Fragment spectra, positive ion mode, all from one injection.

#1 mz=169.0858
peak 81.070 I=48.2 = C6H9+ (C3H4O3 lost) / peak 84.960 I=12.4 / peak 95.086 I=45.3 = C7H11+ (C2H2O3 lost) / peak 97.065 I=16.0 = C6H9O+ (C3H4O2 lost) / peak 99.044 I=12.5 = C5H7O2+ (C4H6O lost) / peak 99.080 I=29.0 = C6H11O+ (C3H2O2 lost) / peak 109.028 I=26.1 = C6H5O2+ (C3H8O lost) / peak 109.065 I=73.7 = C7H9O+ (C2H4O2 lost) / peak 111.044 I=28.9 = C6H7O2+ (C3H6O lost) / peak 123.080 I=75.0 / peak 125.060 I=12.7 = C7H9O2+ (C2H4O lost) / peak 127.039 I=25.6 = C6H7O3+ (C3H6 lost) / peak 127.075 I=15.1 = C7H11O2+ (C2H2O lost) / peak 137.023 I=55.0 / peak 141.055 I=62.0 = C7H9O3+ (C2H4 lost) / peak 141.091 I=100.0 = C8H13O2+ (CO lost) / peak 151.075 I=32.9 = C9H11O2+ (H2O lost) / peak 169.086 I=23.2 = precursor
Best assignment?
Ion formula C9H13O3+; adduct and structure open. (p = 1.00). Observed at 0.8 min.

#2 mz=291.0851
peak 95.049 I=13.0 = C6H7O+ (C9H8O5 lost) / peak 99.044 I=6.3 / peak 109.065 I=4.6 / peak 123.044 I=48.9 = C7H7O2+ (C8H8O4 lost) / peak 123.081 I=7.8 / peak 137.060 I=4.4 / peak 139.039 I=100.0 = C7H7O3+ (C8H8O3 lost) / peak 139.075 I=4.6 / peak 140.042 I=5.7 / peak 147.044 I=16.5 = C9H7O2+ (C6H8O4 lost) / peak 153.091 I=4.4 / peak 165.055 I=15.4 = C9H9O3+ (C6H6O3 lost) / peak 183.101 I=5.9 / peak 207.064 I=4.5 = C11H11O4+ (C4H4O2 lost) / peak 239.128 I=6.7 / peak 257.101 I=4.2 / peak 277.730 I=5.3 / peak 291.084 I=5.6 = precursor
What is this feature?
Level 3: C15H14O6 | [M+H]+ | epicatechin or isomer | Oc1cc(O)c2c(c1)OC(c1ccc(O)c(O)c1)C(O)C2 Could also be 3`,4,4`,5,7-Pentahydroxyflavan (Oc1cc(O)c2c(c1)OC(c1ccc(O)c(O)c1)CC2O). Class: Flavonoids. Observed at 0.9 min.

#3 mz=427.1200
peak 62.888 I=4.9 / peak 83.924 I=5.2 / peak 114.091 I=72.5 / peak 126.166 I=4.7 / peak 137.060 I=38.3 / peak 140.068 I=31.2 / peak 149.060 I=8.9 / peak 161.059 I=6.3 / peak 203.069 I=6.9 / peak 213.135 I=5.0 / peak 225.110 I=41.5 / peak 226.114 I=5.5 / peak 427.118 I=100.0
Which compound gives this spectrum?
No confident match or formula. Observed at 1.1 min.

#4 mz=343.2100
peak 89.060 I=2.1 / peak 105.034 I=25.2 = C7H5O+ / peak 140.068 I=2.0 / peak 163.075 I=38.8 = C10H11O2+ (C6H21NaO4 lost) / peak 164.079 I=4.7 / peak 181.049 I=3.9 / peak 183.099 I=100.0 = C8H16NaO3+ (C8H16O3 lost) / peak 184.103 I=8.5
Identity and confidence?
Ion formula C16H32NaO6+; adduct and structure open. (p = 0.97). Observed at 1.0 min.

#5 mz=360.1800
peak 81.034 I=3.7 / peak 85.028 I=3.6 / peak 102.091 I=14.8 / peak 105.033 I=40.9 = C7H5O+ / peak 123.044 I=7.0 = C7H7O2+ / peak 132.014 I=3.3 / peak 137.060 I=40.5 = C8H9O2+ / peak 140.047 I=15.2 = C7H8O3+• / peak 149.060 I=11.7 = C9H9O2+ / peak 155.070 I=14.6 = C8H11O3+ / peak 163.075 I=100.0 = C10H11O2+ (C10H15NO3 lost) / peak 164.079 I=5.9 / peak 181.050 I=33.7 = C9H9O4+ (C11H17NO lost) / peak 194.945 I=3.0 / peak 199.060 I=16.7 = C9H11O5+ (C11H15N lost)
What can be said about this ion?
Ion formula C20H26NO5+; adduct and structure open. (p = 0.97). Observed at 1.3 min.

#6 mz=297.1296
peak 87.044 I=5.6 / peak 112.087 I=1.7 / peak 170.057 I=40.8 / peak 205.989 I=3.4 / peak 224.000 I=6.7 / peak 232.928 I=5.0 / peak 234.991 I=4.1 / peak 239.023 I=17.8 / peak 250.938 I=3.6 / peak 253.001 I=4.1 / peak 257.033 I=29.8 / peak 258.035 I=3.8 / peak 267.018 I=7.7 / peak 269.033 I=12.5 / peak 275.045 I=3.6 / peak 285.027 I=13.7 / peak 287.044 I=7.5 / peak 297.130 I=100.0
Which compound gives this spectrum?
Unassigned. Observed at 0.9 min.

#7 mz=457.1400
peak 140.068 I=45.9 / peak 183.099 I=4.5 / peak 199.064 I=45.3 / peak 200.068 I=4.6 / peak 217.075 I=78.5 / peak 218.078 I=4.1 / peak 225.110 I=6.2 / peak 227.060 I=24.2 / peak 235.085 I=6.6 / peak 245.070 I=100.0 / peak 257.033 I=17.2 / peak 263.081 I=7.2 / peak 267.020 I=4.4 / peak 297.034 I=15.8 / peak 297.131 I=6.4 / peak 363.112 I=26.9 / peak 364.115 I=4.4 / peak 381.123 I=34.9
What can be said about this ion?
Unassigned. Observed at 1.0 min.

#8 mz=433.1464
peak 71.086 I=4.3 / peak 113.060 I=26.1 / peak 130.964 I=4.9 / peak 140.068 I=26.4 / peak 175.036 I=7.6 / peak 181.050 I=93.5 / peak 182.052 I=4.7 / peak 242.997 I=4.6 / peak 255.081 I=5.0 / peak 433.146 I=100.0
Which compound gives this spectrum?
Unassigned. Observed at 1.2 min.

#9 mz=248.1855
peak 85.065 I=62.4 = C5H9O+ (C7H17NO3 lost) / peak 95.049 I=14.0 = C6H7O+ (C6H19NO3 lost) / peak 107.086 I=15.1 = C8H11+ (C4H15NO4 lost) / peak 109.065 I=19.6 = C7H9O+ (C5H17NO3 lost) / peak 111.080 I=14.0 = C7H11O+ (C5H15NO3 lost) / peak 121.101 I=28.0 = C9H13+ (C3H13NO4 lost) / peak 124.087 I=21.3 / peak 125.096 I=17.7 = C8H13O+ (C4H13NO3 lost) / peak 137.060 I=12.2 / peak 139.112 I=15.4 = C9H15O+ (C3H11NO3 lost) / peak 149.096 I=27.4 = C10H13O+ (C2H13NO3 lost) / peak 155.070 I=16.2 / peak 161.096 I=18.2 / peak 167.107 I=100.0 = C10H15O2+ (C2H11NO2 lost) / peak 168.110 I=11.9 / peak 185.117 I=33.8 = C10H17O3+ (C2H9NO lost) / peak 195.102 I=19.9 / peak 213.112 I=21.1
Annotation?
C12H26NO4+; most likely C12H22O4 as [M+NH4]+. No structure assigned. (p = 0.90). Observed at 1.3 min.

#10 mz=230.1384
peak 81.070 I=17.7 = C6H9+ (C5H11NO4 lost) / peak 85.065 I=24.3 = C5H9O+ (C6H11NO3 lost) / peak 93.070 I=28.4 = C7H9+ (C4H11NO4 lost) / peak 97.065 I=55.7 = C6H9O+ (C5H11NO3 lost) / peak 99.044 I=25.4 = C5H7O2+ (C6H13NO2 lost) / peak 101.023 I=16.7 = C4H5O3+ (C7H15NO lost) / peak 107.085 I=17.3 = C8H11+ (C3H9NO4 lost) / peak 109.065 I=20.7 = C7H9O+ (C4H11NO3 lost) / peak 111.081 I=19.8 = C7H11O+ (C4H9NO3 lost) / peak 121.101 I=17.2 = C9H13+ (C2H7NO4 lost) / peak 123.081 I=16.7 / peak 133.101 I=100.0 = C10H13+ (CH7NO4 lost) / peak 135.080 I=28.9 = C9H11O+ (C2H9NO3 lost) / peak 139.075 I=20.2 = C8H11O2+ (C3H9NO2 lost) / peak 167.070 I=23.9 = C9H11O3+ (C2H9NO lost) / peak 167.107 I=33.7 = C10H15O2+ (CH5NO2 lost) / peak 175.112 I=60.4 / peak 193.122 I=71.4
Best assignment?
C11H20NO4+; most likely C11H16O4 as [M+NH4]+. No structure assigned. (p = 0.98). Observed at 1.1 min.

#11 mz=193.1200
peak 58.066 I=17.8 / peak 91.054 I=9.8 = C7H7+ (C5H10O2 lost) / peak 93.070 I=15.0 = C7H9+ (C5H8O2 lost) / peak 95.049 I=11.3 = C6H7O+ (C6H10O lost) / peak 105.070 I=25.0 = C8H9+ (C4H8O2 lost) / peak 123.080 I=10.5 / peak 133.065 I=14.9 = C9H9O+ (C3H8O lost) / peak 133.101 I=100.0 = C10H13+ (C2H4O2 lost) / peak 134.104 I=14.0 / peak 135.044 I=40.0 = C8H7O2+ (C4H10 lost) / peak 135.080 I=17.1 = C9H11O+ (C3H6O lost) / peak 141.970 I=8.6 / peak 142.978 I=9.5 / peak 151.111 I=10.3 = C10H15O+ (C2H2O lost) / peak 161.059 I=11.6 / peak 170.972 I=19.4 / peak 175.111 I=21.9 = C12H15O+ (H2O lost) / peak 193.122 I=21.9 = precursor
Annotation?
Ion formula C12H17O2+; adduct and structure open. (p = 0.91). Observed at 1.1 min.

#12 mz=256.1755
peak 89.060 I=100.0 = C4H9O2+ (piece *CCOCCO) / peak 90.063 I=5.4 / peak 95.049 I=2.2 / peak 99.044 I=2.0 / peak 107.070 I=2.2 / peak 111.080 I=2.4 / peak 133.086 I=64.8 = C6H13O3+ (piece *CCOCCOCCO) / peak 134.089 I=4.0 / peak 151.097 I=4.6 = C6H15O4+ (piece *OCCOCCOCCO) / peak 177.112 I=7.8 = C8H17O4+ (piece *CCOCCOCCOCCO) / peak 187.028 I=2.3 / peak 195.123 I=4.0 / peak 205.039 I=2.4 / peak 232.928 I=2.5 / peak 239.149 I=61.5 = C10H23O6+ (NH3 lost) / peak 240.152 I=8.6
Annotation?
Best structure, with high confidence: pentaethylene glycol, OCCOCCOCCOCCOCCO (C10H22O6, [M+NH4]+). Class: Organooxygen compounds. (p = 0.90). Observed at 1.0 min.
Candidates for C10H22O6 [M+NH4]+, with the chance of each: pentaethylene glycol, OCCOCCOCCOCCOCCO: 0.90; not listed: 0.10

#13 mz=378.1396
peak 85.028 I=10.2 = C4H5O2+ / peak 95.049 I=6.4 = C6H7O+ / peak 97.029 I=3.7 / peak 123.044 I=11.8 = C7H7O2+ / peak 127.039 I=4.1 = C6H7O3+ / peak 140.047 I=46.4 = C7H8O3+• / peak 155.070 I=58.3 = C8H11O3+ / peak 156.074 I=4.3 / peak 167.071 I=2.1 / peak 180.087 I=4.2 = C6H14NO5+ (C9H10O5 lost) / peak 181.050 I=6.2 = C9H9O4+ (C6H15NO6 lost) / peak 199.060 I=100.0 = C9H11O5+ (C6H13NO5 lost) / peak 200.063 I=7.7
What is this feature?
[M+NH4]+ of C15H20O10: Glucosyringic acid, COc1cc(C(=O)O)cc(OC)c1OC1OC(CO)C(O)C(O)C1O, or an isomer much like it. Class: Tannins. (p = 0.94). Observed at 1.0 min.
Candidates for C15H20O10 [M+NH4]+, with the chance of each: Glucosyringic acid, COc1cc(C(=O)O)cc(OC)c1OC1OC(CO)C(O)C(O)C1O: 0.40; Benzoic acid + 1O, 2MeO, O-Hex, COc1cc(C(=O)OC2OC(CO)C(O)C(O)C2O)cc(OC)c1O: 0.12; not listed: 0.48

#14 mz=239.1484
peak 59.050 I=6.2 = C3H7O+ (C7H16O5 lost) / peak 89.060 I=100.0 = C4H9O2+ (C6H14O4 lost) / peak 90.063 I=4.2 / peak 95.049 I=2.2 / peak 105.034 I=15.7 = C7H5O+ (C3H18O5 lost) / peak 107.070 I=2.5 / peak 133.086 I=38.8 = C6H13O3+ (C4H10O3 lost) / peak 134.089 I=3.1 / peak 151.097 I=2.7 / peak 163.075 I=11.7 / peak 177.112 I=3.1 / peak 195.123 I=4.7 = C8H19O5+ (C2H4O lost) / peak 199.064 I=3.9 / peak 217.076 I=3.7 / peak 221.079 I=2.4 / peak 239.149 I=6.5 = precursor
Identity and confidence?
Ion formula C10H23O6+; adduct and structure open. Class: Organooxygen compounds. May be an in-source fragment. (p = 1.00). Observed at 1.0 min.

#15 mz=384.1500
peak 57.034 I=3.2 / peak 69.034 I=8.0 = C4H5O+ / peak 73.029 I=13.2 = C3H5O2+ / peak 85.029 I=16.7 = C4H5O2+ / peak 97.028 I=68.4 = C5H5O2+ / peak 98.032 I=3.3 / peak 115.039 I=23.4 = C5H7O3+ / peak 127.039 I=3.2 / peak 139.039 I=2.4 / peak 140.068 I=7.8 / peak 157.050 I=100.0 = C7H9O4+ / peak 158.053 I=8.8 / peak 181.084 I=13.2 / peak 217.071 I=23.4 = C9H13O6+ (C5H13NO5 lost) / peak 218.075 I=2.6 / peak 225.110 I=51.4 / peak 226.114 I=2.7 / peak 271.081 I=3.2
What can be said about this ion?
C14H26NO11+; most likely C14H22O11 as [M+NH4]+. No structure assigned. Class: Organooxygen compounds. (p = 0.97). Observed at 1.3 min.

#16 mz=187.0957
peak 55.935 I=13.6 / peak 81.070 I=29.7 = C6H9+ (C3H6O4 lost) / peak 95.086 I=18.3 = C7H11+ (C2H4O4 lost) / peak 109.065 I=29.8 = C7H9O+ (C2H6O3 lost) / peak 123.080 I=46.9 / peak 125.060 I=22.1 = C7H9O2+ (C2H6O2 lost) / peak 126.063 I=17.5 / peak 135.044 I=13.7 = C8H7O2+ (CH8O2 lost) / peak 140.143 I=12.1 / peak 141.091 I=24.2 = C8H13O2+ (CH2O2 lost) / peak 144.026 I=25.2 / peak 146.060 I=13.0 / peak 151.076 I=26.0 = C9H11O2+ (2 H2O lost) / peak 153.031 I=42.0 / peak 153.055 I=23.6 = C8H9O3+ (CH6O lost) / peak 163.940 I=17.9 / peak 169.086 I=18.9 = C9H13O3+ (H2O lost) / peak 171.065 I=100.0 = C8H11O4+ (CH4 lost)
What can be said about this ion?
C9H15O4+; most likely C9H14O4 as [M+H]+. No structure assigned. (p = 0.93). Observed at 1.0 min.

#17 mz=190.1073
peak 81.070 I=12.4 = C6H9+ (C2H7NO4 lost) / peak 93.070 I=5.0 = C7H9+ (CH7NO4 lost) / peak 99.044 I=2.3 / peak 109.065 I=17.8 = C7H9O+ (CH7NO3 lost) / peak 111.044 I=10.1 = C6H7O2+ (C2H9NO2 lost) / peak 127.075 I=17.7 = C7H11O2+ (CH5NO2 lost) / peak 137.060 I=95.6 = C8H9O2+ (2 H2O + NH3 lost) / peak 138.063 I=9.9 / peak 139.982 I=3.6 / peak 147.117 I=9.8 / peak 155.070 I=40.5 = C8H11O3+ (H2O + NH3 lost) / peak 156.074 I=4.3 / peak 159.031 I=2.4 / peak 167.977 I=5.5 / peak 168.036 I=3.4 / peak 171.117 I=3.9 / peak 173.081 I=100.0 = C8H13O4+ (NH3 lost) / peak 174.084 I=11.5
What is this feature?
C8H16NO4+; most likely C8H12O4 as [M+NH4]+. No structure assigned. (p = 0.95). Observed at 1.3 min.

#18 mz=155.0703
peak 67.055 I=80.7 = C5H7+ (C3H4O3 lost) / peak 72.937 I=22.8 / peak 81.070 I=100.0 = C6H9+ (C2H2O3 lost) / peak 83.049 I=21.3 = C5H7O+ (C3H4O2 lost) / peak 85.065 I=11.9 = C5H9O+ (C3H2O2 lost) / peak 93.070 I=14.2 = C7H9+ (CH2O3 lost) / peak 95.049 I=93.7 = C6H7O+ (C2H4O2 lost) / peak 95.086 I=21.2 / peak 97.065 I=30.2 = C6H9O+ (C2H2O2 lost) / peak 99.044 I=21.8 = C5H7O2+ (C3H4O lost) / peak 109.065 I=78.0 = C7H9O+ (CH2O2 lost) / peak 109.101 I=15.3 / peak 111.044 I=88.1 = C6H7O2+ (C2H4O lost) / peak 113.964 I=53.6 / peak 127.075 I=37.6 = C7H11O2+ (CO lost) / peak 131.974 I=19.5 / peak 137.060 I=47.4 = C8H9O2+ (H2O lost) / peak 155.070 I=48.1 = precursor
Which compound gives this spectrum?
Ion formula C8H11O3+; adduct and structure open. (p = 1.00). Observed at 1.3 min.

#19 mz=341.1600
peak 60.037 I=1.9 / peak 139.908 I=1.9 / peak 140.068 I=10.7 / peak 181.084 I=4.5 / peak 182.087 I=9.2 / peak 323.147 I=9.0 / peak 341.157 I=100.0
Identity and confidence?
Unassigned. Observed at 1.3 min.

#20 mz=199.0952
peak 74.097 I=21.0 / peak 93.070 I=22.1 = C7H9+ (C3H6O4 lost) / peak 95.049 I=94.9 = C6H7O+ (C4H8O3 lost) / peak 99.080 I=33.7 = C6H11O+ (C4H4O3 lost) / peak 109.065 I=23.2 = C7H9O+ (C3H6O3 lost) / peak 123.044 I=33.7 = C7H7O2+ (C3H8O2 lost) / peak 127.075 I=21.2 = C7H11O2+ (C3H4O2 lost) / peak 128.951 I=45.3 / peak 135.080 I=36.9 = C9H11O+ (CH2O2 + H2O lost) / peak 139.075 I=22.1 = C8H11O2+ (C2H4O2 lost) / peak 140.047 I=100.0 = C7H8O3+• / peak 146.961 I=23.2 / peak 153.091 I=42.7 = C9H13O2+ (CH2O2 lost) / peak 155.070 I=29.2 = C8H11O3+ (C2H4O lost) / peak 164.070 I=22.1 / peak 171.086 I=31.8 / peak 181.086 I=25.3 = C10H13O3+ (H2O lost) / peak 199.095 I=24.2 = precursor
Best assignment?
C10H15O4+; most likely C10H14O4 as [M+H]+. No structure assigned. (p = 0.95). Observed at 1.0 min.

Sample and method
Organism or sample type: Homo sapiens
Instrument: Q Exactive
Material: arm skin swab
Extract: ethanol-water (9:1)
Time: day 7
Method: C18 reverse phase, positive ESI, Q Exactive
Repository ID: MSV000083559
